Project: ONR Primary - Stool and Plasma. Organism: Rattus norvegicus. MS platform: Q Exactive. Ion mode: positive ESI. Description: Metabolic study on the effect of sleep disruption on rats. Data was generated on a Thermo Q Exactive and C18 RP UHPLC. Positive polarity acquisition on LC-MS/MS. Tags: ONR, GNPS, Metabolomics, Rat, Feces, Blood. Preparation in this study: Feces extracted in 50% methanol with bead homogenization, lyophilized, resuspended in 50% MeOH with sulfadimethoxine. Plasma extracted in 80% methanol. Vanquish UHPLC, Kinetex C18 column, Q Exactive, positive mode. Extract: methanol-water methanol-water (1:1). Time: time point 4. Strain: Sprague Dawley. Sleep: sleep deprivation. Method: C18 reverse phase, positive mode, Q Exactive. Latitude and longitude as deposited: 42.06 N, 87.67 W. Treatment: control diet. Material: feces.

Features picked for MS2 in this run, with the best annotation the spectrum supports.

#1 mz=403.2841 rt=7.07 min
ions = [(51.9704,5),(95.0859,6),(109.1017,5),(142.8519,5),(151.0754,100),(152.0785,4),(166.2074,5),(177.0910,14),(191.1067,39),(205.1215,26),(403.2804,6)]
Ion formula C25H39O4+; adduct and structure open. Confidence 1.00.
Peak formulas, by exact mass: 191.1067 = C12H15O2+; 177.0910 = C11H13O2+; 151.0754 = C9H11O2+; 109.1017 = C8H13+; 95.0859 = C7H11+

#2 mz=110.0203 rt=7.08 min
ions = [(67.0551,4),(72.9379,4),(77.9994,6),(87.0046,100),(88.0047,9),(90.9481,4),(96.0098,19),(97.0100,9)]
Unknown.

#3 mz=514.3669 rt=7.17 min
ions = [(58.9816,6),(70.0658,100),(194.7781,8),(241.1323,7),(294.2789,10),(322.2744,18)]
Unknown.

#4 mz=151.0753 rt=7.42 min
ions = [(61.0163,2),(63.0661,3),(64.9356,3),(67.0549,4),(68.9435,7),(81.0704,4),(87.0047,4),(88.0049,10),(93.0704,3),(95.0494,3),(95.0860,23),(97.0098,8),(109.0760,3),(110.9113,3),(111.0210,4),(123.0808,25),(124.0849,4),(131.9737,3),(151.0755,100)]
Ion formula C9H11O2+; adduct and structure open. Confidence 0.99.
Peak formulas, by exact mass: 151.0755 = C9H11O2+ precursor; 123.0808 = C8H11O+ (loss of CO); 95.0860 = C7H11+ (loss of C2O2); 95.0494 = C6H7O+ (loss of C3H4O); 93.0704 = C7H9+ (loss of C2H2O2); 81.0704 = C6H9+ (loss of C3H2O2); 67.0549 = C5H7+ (loss of C4H4O2)

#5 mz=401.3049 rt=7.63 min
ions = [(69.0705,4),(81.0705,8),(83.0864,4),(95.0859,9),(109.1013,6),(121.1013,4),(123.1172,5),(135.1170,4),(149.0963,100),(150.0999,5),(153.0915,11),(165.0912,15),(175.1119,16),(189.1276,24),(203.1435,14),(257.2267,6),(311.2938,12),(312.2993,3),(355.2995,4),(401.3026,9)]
Best ion formula, uncertain: C26H41O3+. Confidence 0.89.
Peak formulas, by exact mass: 401.3026 = C26H41O3+ precursor; 355.2995 = C25H39O+ (loss of CH2O2); 257.2267 = C19H29+ (loss of C7H12O3); 203.1435 = C14H19O+ (loss of C12H22O2); 189.1276 = C13H17O+; 175.1119 = C12H15O+; 165.0912 = C10H13O2+; 153.0915 = C9H13O2+; 149.0963 = C10H13O+; 123.1172 = C9H15+; 121.1013 = C9H13+; 109.1013 = C8H13+; 95.0859 = C7H11+; 81.0705 = C6H9+
